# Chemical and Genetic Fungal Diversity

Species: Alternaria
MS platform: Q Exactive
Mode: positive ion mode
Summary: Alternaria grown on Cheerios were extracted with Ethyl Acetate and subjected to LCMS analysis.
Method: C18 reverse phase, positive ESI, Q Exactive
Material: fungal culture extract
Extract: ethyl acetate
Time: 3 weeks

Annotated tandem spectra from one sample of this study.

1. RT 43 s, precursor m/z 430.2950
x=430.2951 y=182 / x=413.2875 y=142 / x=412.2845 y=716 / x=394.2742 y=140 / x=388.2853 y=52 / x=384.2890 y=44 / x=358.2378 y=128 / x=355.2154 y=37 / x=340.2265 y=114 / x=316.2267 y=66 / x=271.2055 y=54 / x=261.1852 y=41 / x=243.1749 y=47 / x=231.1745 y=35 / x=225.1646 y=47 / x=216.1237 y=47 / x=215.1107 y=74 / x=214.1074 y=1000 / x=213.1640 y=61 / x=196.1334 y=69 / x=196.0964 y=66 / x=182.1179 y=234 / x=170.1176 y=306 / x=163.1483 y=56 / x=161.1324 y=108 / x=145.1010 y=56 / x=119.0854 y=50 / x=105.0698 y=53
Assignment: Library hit: CCC(C)c1c(O)c(C(=O)C2C3C(C)CC(C)CC3C=CC2C2(C)OC2C)c(O)n1C; C26H39NO4; [M+H]+.
Peak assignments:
- m/z 430.2951 C26H40NO4+ precursor
- m/z 412.2845 C26H38NO3+ (H2O lost)
- m/z 394.2742 C26H36NO2+ (2 H2O lost)
- m/z 388.2853 C24H38NO3+ (C2H2O lost)
- m/z 384.2890 C25H38NO2+ (CH2O2 lost)
- m/z 358.2378 C22H32NO3+ (C4H8O lost)
- m/z 340.2265 C22H30NO2+ (C4H10O2 lost)
- m/z 316.2267 C20H30NO2+
- m/z 261.1852 C17H25O2+
- m/z 243.1749 C17H23O+
- m/z 231.1745 C16H23O+
- m/z 225.1646 C17H21+
- m/z 214.1074 C10H16NO4+
- m/z 213.1640 C16H21+
- m/z 196.1334 C11H18NO2+
- m/z 196.0964 C10H14NO3+
- m/z 182.1179 C10H16NO2+
- m/z 170.1176 C9H16NO2+
- m/z 163.1483 C12H19+
- m/z 161.1324 C12H17+
- m/z 145.1010 C11H13+
- m/z 119.0854 C9H11+
- m/z 105.0698 C8H9+

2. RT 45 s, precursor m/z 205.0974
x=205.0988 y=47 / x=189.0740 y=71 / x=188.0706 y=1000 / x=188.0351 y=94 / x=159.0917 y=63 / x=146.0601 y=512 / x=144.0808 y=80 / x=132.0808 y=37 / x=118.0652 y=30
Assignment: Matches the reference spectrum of Tryptophan. Formula C11H12N2O2, ion [M+H]+, structure NC(Cc1c[nH]c2ccccc12)C(=O)O. The isomer O=C(O)CNCc1c[nH]c2ccccc12 fits about as well.
Peak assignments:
- m/z 205.0988 C11H13N2O2+ precursor
- m/z 188.0706 C11H10NO2+ (NH3 lost)
- m/z 159.0917 C10H11N2+ (CH2O2 lost)
- m/z 146.0601 C9H8NO+ (C2H5NO lost)
- m/z 144.0808 C10H10N+ (CH3NO2 lost)
- m/z 132.0808 C9H10N+ (C2H3NO2 lost)
- m/z 118.0652 C8H8N+ (C3H5NO2 lost)

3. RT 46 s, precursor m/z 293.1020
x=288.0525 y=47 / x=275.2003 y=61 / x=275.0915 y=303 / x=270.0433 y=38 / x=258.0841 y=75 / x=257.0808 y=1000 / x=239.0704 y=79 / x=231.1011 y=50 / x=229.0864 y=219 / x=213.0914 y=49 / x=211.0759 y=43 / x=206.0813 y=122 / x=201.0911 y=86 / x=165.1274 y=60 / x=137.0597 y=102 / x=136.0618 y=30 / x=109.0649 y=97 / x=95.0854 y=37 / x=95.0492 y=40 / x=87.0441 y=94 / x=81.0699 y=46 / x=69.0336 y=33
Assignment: [M+H]+ of C15H16O6. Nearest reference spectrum Altenuene, COc1cc(O)c2c(c1)C1=CC(O)C(O)CC1(C)OC2=O; the fit is partial, so an isomer is as likely.
Peak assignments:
- m/z 275.0915 C15H15O5+ (H2O lost)
- m/z 257.0808 C15H13O4+ (2 H2O lost)
- m/z 239.0704 C15H11O3+ (3 H2O lost)
- m/z 231.1011 C14H15O3+ (CH2O3 lost)
- m/z 229.0864 C14H13O3+ (CH2O2 + H2O lost)
- m/z 213.0914 C14H13O2+ (CH4O4 lost)
- m/z 211.0759 C14H11O2+ (CH6O4 lost)
- m/z 201.0911 C13H13O2+ (C2H4O4 lost)
- m/z 69.0336 C4H5O+

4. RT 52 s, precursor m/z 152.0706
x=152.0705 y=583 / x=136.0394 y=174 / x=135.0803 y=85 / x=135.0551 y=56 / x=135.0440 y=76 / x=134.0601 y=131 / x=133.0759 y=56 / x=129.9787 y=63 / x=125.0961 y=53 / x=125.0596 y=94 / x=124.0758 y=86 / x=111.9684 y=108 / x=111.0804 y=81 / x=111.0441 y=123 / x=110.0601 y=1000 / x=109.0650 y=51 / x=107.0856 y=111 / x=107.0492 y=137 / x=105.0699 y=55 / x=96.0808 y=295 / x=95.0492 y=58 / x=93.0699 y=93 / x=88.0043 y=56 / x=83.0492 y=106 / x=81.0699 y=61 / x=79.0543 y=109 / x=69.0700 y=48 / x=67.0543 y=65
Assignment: Ion formula C8H10NO2+; adduct and structure open.
Peak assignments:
- m/z 152.0705 C8H10NO2+ precursor
- m/z 136.0394 C7H6NO2+ (CH4 lost)
- m/z 135.0440 C8H7O2+ (NH3 lost)
- m/z 134.0601 C8H8NO+ (H2O lost)
- m/z 125.0596 C7H9O2+ (HCN lost)
- m/z 124.0758 C7H10NO+ (CO lost)
- m/z 111.0441 C6H7O2+ (C2H3N lost)
- m/z 110.0601 C6H8NO+ (C2H2O lost)
- m/z 109.0650 C7H9O+ (HNCO lost)
- m/z 107.0492 C7H7O+ (CH3NO lost)
- m/z 96.0808 C6H10N+ (C2O2 lost)
- m/z 95.0492 C6H7O+ (C2H3NO lost)
- m/z 93.0699 C7H9+ (CHNO2 lost)
- m/z 83.0492 C5H7O+ (C3H3NO lost)
- m/z 81.0699 C6H9+ (C2HNO2 lost)
- m/z 79.0543 C6H7+ (C2H3NO2 lost)
- m/z 69.0700 C5H9+ (C3HNO2 lost)
- m/z 67.0543 C5H7+ (C3H3NO2 lost)

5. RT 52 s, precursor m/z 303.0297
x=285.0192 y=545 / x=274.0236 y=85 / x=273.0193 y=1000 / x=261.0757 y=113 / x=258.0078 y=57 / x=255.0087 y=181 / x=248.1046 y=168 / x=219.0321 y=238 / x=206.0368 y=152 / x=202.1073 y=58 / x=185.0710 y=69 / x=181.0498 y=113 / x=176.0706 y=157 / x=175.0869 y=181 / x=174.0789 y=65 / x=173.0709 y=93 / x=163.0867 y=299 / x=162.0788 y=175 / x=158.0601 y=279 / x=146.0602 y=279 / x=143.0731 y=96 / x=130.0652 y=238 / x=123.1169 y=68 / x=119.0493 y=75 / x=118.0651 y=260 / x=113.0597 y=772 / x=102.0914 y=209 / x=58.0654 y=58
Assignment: C12H13Cl2N2O3+; most likely C12H12Cl2N2O3 as [M+H]+. No structure assigned.
Peak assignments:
- m/z 285.0192 C12H11Cl2N2O2+ (H2O lost)
- m/z 273.0193 C11H11Cl2N2O2+ (CH2O lost)
- m/z 258.0078 C11H10Cl2NO2+ (CH3NO lost)
- m/z 255.0087 C11H9Cl2N2O+ (CH4O2 lost)
- m/z 219.0321 C11H8ClN2O+ (CH5ClO2 lost)
- m/z 206.0368 C11H9ClNO+ (CH4ClNO2 lost)
- m/z 185.0710 C11H9N2O+
- m/z 176.0706 C10H10NO2+
- m/z 175.0869 C10H11N2O+
- m/z 173.0709 C10H9N2O+
- m/z 163.0867 C9H11N2O+
- m/z 162.0788 C9H10N2O+•
- m/z 158.0601 C10H8NO+
- m/z 146.0602 C9H8NO+
- m/z 130.0652 C9H8N+
- m/z 119.0493 C8H7O+
- m/z 118.0651 C8H8N+
- m/z 113.0597 C6H9O2+
- m/z 58.0654 C3H8N+

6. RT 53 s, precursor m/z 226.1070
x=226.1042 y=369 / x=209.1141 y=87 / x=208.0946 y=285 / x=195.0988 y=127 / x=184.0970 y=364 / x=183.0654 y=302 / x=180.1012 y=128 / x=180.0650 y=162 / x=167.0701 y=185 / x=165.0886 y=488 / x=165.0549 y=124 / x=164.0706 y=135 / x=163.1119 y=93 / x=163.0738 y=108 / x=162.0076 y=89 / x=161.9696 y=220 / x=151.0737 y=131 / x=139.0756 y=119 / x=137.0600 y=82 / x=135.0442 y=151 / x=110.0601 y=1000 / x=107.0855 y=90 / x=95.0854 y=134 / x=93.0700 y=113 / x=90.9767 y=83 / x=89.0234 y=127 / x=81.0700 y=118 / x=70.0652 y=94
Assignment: Ion formula C11H16NO4+; adduct and structure open.
Peak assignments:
- m/z 184.0970 C9H14NO3+ (C2H2O lost)
- m/z 183.0654 C9H11O4+ (C2H5N lost)
- m/z 180.1012 C10H14NO2+ (CH2O2 lost)
- m/z 180.0650 C9H10NO3+ (C2H6O lost)
- m/z 167.0701 C9H11O3+ (C2H5NO lost)
- m/z 165.0549 C9H9O3+ (C2H7NO lost)
- m/z 164.0706 C9H10NO2+ (C2H6O2 lost)
- m/z 139.0756 C8H11O2+ (C3H5NO2 lost)
- m/z 137.0600 C8H9O2+ (C3H7NO2 lost)
- m/z 135.0442 C8H7O2+ (C3H9NO2 lost)
- m/z 110.0601 C6H8NO+
- m/z 107.0855 C8H11+
- m/z 95.0854 C7H11+
- m/z 93.0700 C7H9+
- m/z 89.0234 C3H5O3+
- m/z 81.0700 C6H9+
- m/z 70.0652 C4H8N+

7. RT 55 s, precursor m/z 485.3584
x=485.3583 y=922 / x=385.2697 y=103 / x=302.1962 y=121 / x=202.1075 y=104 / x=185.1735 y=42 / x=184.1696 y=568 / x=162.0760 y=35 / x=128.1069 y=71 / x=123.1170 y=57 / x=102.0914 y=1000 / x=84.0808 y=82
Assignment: C26H49N2O6+; most likely C26H48N2O6 as [M+H]+. No structure assigned.
Peak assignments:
- m/z 485.3583 C26H49N2O6+ precursor
- m/z 385.2697 C20H37N2O5+
- m/z 302.1962 C15H28NO5+
- m/z 202.1075 C9H16NO4+
- m/z 184.1696 C11H22NO+
- m/z 128.1069 C7H14NO+
- m/z 123.1170 C9H15+
- m/z 102.0914 C5H12NO+
- m/z 84.0808 C5H10N+
Structure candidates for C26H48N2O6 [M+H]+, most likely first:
- 0.49 CC1(C)CC(OC(=O)CCC(=O)OC2CC(C)(C)N(CCO)C(C)(C)C2)CC(C)(C)N1CCO
- 0.05 CCON1C(C)(C)CC(OC(=O)CCC(=O)OC2CC(C)(C)N(OCC)C(C)(C)C2)CC1(C)C
- 0.46 other

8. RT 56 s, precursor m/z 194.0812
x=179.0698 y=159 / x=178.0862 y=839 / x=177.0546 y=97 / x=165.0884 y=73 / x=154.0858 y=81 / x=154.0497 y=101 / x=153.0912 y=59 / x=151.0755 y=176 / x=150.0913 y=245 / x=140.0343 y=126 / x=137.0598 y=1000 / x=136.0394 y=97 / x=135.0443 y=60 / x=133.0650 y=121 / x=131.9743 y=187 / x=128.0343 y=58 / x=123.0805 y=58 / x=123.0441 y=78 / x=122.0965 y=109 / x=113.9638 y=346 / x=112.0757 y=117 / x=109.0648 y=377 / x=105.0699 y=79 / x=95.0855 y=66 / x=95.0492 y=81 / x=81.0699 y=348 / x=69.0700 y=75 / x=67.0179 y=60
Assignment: Ion formula C10H12NO3+; adduct and structure open.
Peak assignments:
- m/z 177.0546 C10H9O3+ (NH3 lost)
- m/z 154.0497 C7H8NO3+ (C3H4 lost)
- m/z 151.0755 C9H11O2+ (HNCO lost)
- m/z 150.0913 C9H12NO+ (CO2 lost)
- m/z 140.0343 C6H6NO3+ (C4H6 lost)
- m/z 137.0598 C8H9O2+ (C2H3NO lost)
- m/z 136.0394 C7H6NO2+ (C3H6O lost)
- m/z 135.0443 C8H7O2+ (C2H5NO lost)
- m/z 133.0650 C9H9O+ (CH3NO2 lost)
- m/z 128.0343 C5H6NO3+ (C5H6 lost)
- m/z 123.0805 C8H11O+ (C2HNO2 lost)
- m/z 123.0441 C7H7O2+ (C3H5NO lost)
- m/z 122.0965 C8H12N+ (C2O3 lost)
- m/z 112.0757 C6H10NO+ (C4H2O2 lost)
- m/z 109.0648 C7H9O+ (C3H3NO2 lost)
- m/z 105.0699 C8H9+ (C2H3NO3 lost)
- m/z 95.0855 C7H11+ (C3HNO3 lost)
- m/z 95.0492 C6H7O+ (C4H5NO2 lost)
- m/z 81.0699 C6H9+
- m/z 69.0700 C5H9+
- m/z 67.0179 C4H3O+
